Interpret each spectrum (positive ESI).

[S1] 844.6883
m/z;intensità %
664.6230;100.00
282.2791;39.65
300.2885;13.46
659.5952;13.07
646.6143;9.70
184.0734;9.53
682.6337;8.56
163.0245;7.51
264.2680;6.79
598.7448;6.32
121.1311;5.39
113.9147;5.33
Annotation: [M+H]+ of HexCer 42:1;O4, C48H93NO10. Estimated probability 0.99.
Peak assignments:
m/z 163.0245 C5H7O6+
m/z 264.2680 C18H34N+
m/z 282.2791 C18H36NO+
m/z 646.6143 C42H80NO3+
m/z 664.6230 C42H82NO4+
m/z 682.6337 C42H84NO5+

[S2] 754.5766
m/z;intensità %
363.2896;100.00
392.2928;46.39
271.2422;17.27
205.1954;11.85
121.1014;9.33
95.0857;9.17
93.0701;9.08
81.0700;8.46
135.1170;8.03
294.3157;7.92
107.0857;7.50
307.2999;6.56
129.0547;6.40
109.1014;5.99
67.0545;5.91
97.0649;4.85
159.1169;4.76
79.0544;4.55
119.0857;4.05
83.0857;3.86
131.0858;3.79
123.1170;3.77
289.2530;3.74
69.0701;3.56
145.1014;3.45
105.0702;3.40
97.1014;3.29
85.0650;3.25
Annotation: The ion is C43H81NO7P+. Likely class: Glycerophospholipids. Estimated probability 1.00.
Peak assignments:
m/z 67.0545 C5H7+
m/z 79.0544 C6H7+
m/z 81.0700 C6H9+
m/z 93.0701 C7H9+
m/z 95.0857 C7H11+
m/z 97.0649 C6H9O+
m/z 107.0857 C8H11+
m/z 109.1014 C8H13+
m/z 119.0857 C9H11+
m/z 121.1014 C9H13+
m/z 129.0547 C6H9O3+
m/z 135.1170 C10H15+
m/z 159.1169 C12H15+
m/z 205.1954 C15H25+
m/z 271.2422 C20H31+
m/z 294.3157 C20H40N+
m/z 307.2999 C21H39O+
m/z 363.2896 C23H39O3+
m/z 392.2928 C20H43NO4P+

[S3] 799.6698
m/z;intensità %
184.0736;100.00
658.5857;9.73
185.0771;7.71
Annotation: [M+H]+ of SM 41:2;O2, C46H91N2O6P. Estimated probability 0.99.
Peak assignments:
m/z 184.0736 C5H15NO4P+

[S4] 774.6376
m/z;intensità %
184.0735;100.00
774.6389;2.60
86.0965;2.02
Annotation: [M+H]+ of PC O-36:1, C44H88NO7P. Estimated probability 0.99.
Peak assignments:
m/z 184.0735 C5H15NO4P+
m/z 774.6389 precursor

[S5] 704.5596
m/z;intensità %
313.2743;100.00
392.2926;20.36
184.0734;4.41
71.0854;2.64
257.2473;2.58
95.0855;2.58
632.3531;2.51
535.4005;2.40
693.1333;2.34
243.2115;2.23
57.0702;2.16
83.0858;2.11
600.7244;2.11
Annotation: [M+H]+ of PE O-34:1, C39H78NO7P; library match, given at the level the spectrum supports. Only the total of carbons and double bonds is known. Belongs to ether phosphatidylethanolamine.
Peak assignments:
m/z 95.0855 C7H11+
m/z 184.0734 C5H15NO4P+
m/z 257.2473 C16H33O2+
m/z 313.2743 C19H37O3+
m/z 392.2926 C20H43NO4P+

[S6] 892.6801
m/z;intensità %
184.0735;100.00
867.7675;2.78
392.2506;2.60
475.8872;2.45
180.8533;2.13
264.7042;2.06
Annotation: Level 3: PC 44:5 | C52H94NO8P | [M+H]+. Only the total of carbons and double bonds is known.
Peak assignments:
m/z 184.0735 C5H15NO4P+

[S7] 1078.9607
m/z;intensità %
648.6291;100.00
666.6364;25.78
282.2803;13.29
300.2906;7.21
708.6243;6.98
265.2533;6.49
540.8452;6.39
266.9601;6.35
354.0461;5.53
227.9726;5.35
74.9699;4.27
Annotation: Not annotated.

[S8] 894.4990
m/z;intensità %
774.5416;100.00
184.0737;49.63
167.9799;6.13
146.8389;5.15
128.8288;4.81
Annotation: Unassigned.

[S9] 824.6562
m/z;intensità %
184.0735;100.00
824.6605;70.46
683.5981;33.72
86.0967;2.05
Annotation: Level 3: PC O-40:4 | C48H90NO7P | [M+H]+.
Peak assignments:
m/z 184.0735 C5H15NO4P+
m/z 683.5981 C45H79O4+
m/z 824.6605 precursor

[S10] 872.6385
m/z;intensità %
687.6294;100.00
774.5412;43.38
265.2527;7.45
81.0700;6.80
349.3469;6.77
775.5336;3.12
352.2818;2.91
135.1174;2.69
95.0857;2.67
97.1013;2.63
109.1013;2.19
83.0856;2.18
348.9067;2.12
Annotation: Level 3: PS 42:2 | C48H90NO10P | [M+H]+. Sum composition; the individual chains are not resolved.
Peak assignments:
m/z 81.0700 C6H9+
m/z 265.2527 C18H33O+
m/z 349.3469 C24H45O+
m/z 687.6294 C45H83O4+

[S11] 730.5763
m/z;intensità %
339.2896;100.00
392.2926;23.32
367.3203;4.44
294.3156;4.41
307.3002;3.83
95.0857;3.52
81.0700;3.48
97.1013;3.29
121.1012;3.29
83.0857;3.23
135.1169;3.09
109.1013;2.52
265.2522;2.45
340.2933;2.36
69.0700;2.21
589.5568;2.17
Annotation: The ion is C41H81NO7P+. Estimated probability 1.00.
Peak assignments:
m/z 294.3156 C20H40N+
m/z 339.2896 C21H39O3+
m/z 367.3203 C23H43O3+
m/z 392.2926 C20H43NO4P+

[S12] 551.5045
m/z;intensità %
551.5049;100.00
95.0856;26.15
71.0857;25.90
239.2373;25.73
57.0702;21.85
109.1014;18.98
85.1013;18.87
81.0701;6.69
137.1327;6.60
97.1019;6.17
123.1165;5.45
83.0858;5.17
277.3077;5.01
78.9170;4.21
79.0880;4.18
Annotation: The ion is C35H67O4+. Likely class: Glycerolipids. Estimated probability 1.00.
Peak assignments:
m/z 57.0702 C4H9+
m/z 71.0857 C5H11+
m/z 81.0701 C6H9+
m/z 83.0858 C6H11+
m/z 85.1013 C6H13+
m/z 95.0856 C7H11+
m/z 97.1019 C7H13+
m/z 109.1014 C8H13+
m/z 123.1165 C9H15+
m/z 137.1327 C10H17+
m/z 239.2373 C16H31O+
m/z 551.5049 precursor

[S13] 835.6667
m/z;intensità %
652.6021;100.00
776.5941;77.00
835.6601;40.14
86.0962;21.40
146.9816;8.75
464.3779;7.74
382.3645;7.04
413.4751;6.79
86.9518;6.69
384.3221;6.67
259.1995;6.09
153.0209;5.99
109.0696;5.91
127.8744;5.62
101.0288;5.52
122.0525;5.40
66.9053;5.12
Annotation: [M+Na]+ of SM 42:2;O2, C47H93N2O6P. Estimated probability 0.93.
Peak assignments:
m/z 86.0962 C5H12N+
m/z 146.9816 C2H5NaO4P+
m/z 776.5941 C44H84NNaO6P+
m/z 835.6601 precursor

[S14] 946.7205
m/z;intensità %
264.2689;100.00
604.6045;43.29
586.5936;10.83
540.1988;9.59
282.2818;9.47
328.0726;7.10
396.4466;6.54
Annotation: Likely formula C52H99NO13 ([M+H]+, ion C52H100NO13+). Likely class: Sphingolipids. Estimated probability 0.97.
Peak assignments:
m/z 264.2689 C18H34N+
m/z 586.5936 C40H76NO+
m/z 604.6045 C40H78NO2+

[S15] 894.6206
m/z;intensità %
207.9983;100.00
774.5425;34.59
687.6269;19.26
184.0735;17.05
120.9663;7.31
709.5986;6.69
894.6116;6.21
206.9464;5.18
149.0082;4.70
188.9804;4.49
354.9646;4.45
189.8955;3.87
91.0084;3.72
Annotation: Likely formula C48H90NO10P ([M+Na]+, ion C48H90NNaO10P+). Estimated probability 0.95.
Peak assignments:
m/z 149.0082 C4H5O6+
m/z 207.9983 C3H8NNaO6P+
m/z 894.6116 precursor

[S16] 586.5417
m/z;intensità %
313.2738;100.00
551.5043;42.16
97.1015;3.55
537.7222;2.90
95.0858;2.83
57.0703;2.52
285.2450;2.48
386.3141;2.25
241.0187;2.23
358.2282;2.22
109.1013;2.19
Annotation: Head-group and chain ions give diacylglycerol: DG 16:0_16:0, C35H68O5, [M+NH4]+.
Peak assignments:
m/z 313.2738 C19H37O3+
m/z 551.5043 C35H67O4+

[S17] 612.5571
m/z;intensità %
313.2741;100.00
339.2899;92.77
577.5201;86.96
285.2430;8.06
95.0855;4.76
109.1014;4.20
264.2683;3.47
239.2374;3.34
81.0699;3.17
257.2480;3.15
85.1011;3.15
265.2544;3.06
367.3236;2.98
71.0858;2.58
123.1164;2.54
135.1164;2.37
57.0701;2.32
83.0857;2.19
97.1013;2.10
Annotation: Lipid: DG 16:0_18:1 (C37H70O5, [M+NH4]+).
Peak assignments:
m/z 95.0855 C7H11+
m/z 109.1014 C8H13+
m/z 285.2430 C17H33O3+
m/z 313.2741 C19H37O3+
m/z 339.2899 C21H39O3+
m/z 577.5201 C37H69O4+

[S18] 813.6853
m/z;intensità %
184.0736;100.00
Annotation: Likely formula C47H93N2O6P ([M+H]+, ion C47H94N2O6P+). Estimated probability 1.00.
Peak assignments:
m/z 184.0736 C5H15NO4P+

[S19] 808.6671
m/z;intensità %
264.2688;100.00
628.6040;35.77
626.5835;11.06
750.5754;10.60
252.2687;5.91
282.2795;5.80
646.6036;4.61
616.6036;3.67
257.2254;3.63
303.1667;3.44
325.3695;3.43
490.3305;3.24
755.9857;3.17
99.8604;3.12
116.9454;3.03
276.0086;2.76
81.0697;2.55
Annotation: hexosylceramide; HexCer 18:1;O2/24:2; C48H89NO8; [M+H]+.
Peak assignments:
m/z 252.2687 C17H34N+
m/z 264.2688 C18H34N+
m/z 282.2795 C18H36NO+
m/z 628.6040 C42H78NO2+

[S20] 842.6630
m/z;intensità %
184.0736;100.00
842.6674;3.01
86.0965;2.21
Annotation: Likely formula C48H92NO8P ([M+H]+, ion C48H93NO8P+). Likely class: Glycerophospholipids. Estimated probability 1.00.
Peak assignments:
m/z 184.0736 C5H15NO4P+
m/z 842.6674 precursor

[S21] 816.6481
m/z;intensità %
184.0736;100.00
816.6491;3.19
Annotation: Likely formula C46H90NO8P ([M+H]+, ion C46H91NO8P+). Likely class: Glycerophospholipids. Estimated probability 1.00.
Peak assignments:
m/z 184.0736 C5H15NO4P+
m/z 816.6491 precursor

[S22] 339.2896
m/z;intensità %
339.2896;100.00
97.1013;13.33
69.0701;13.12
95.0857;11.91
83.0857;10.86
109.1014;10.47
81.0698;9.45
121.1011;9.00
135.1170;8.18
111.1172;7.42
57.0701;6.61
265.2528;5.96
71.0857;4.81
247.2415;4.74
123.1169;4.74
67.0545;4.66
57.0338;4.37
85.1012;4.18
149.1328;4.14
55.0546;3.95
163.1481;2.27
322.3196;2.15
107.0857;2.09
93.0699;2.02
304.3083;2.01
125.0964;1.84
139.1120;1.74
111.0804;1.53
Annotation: The ion is C21H39O3+. Possibly formed in the source. Estimated probability 1.00.
Peak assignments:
m/z 55.0546 C4H7+
m/z 57.0338 C3H5O+
m/z 57.0701 C4H9+
m/z 67.0545 C5H7+
m/z 69.0701 C5H9+
m/z 71.0857 C5H11+
m/z 81.0698 C6H9+
m/z 83.0857 C6H11+
m/z 85.1012 C6H13+
m/z 93.0699 C7H9+
m/z 95.0857 C7H11+
m/z 97.1013 C7H13+
m/z 107.0857 C8H11+
m/z 109.1014 C8H13+
m/z 111.0804 C7H11O+
m/z 111.1172 C8H15+
m/z 121.1011 C9H13+
m/z 123.1169 C9H15+
m/z 125.0964 C8H13O+
m/z 135.1170 C10H15+
m/z 139.1120 C9H15O+
m/z 149.1328 C11H17+
m/z 163.1481 C12H19+
m/z 247.2415 C18H31+
m/z 265.2528 C18H33O+
m/z 339.2896 precursor

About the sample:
Organism or sample type: Homo sapiens
MS platform: Thermo Q Exactive Orbitrap
Strain: LNCaP AI
Material: LNCaP AI cells
Extract: butanol-methanol (1:1)
Method: positive polarity, reversed-phase C18
Sample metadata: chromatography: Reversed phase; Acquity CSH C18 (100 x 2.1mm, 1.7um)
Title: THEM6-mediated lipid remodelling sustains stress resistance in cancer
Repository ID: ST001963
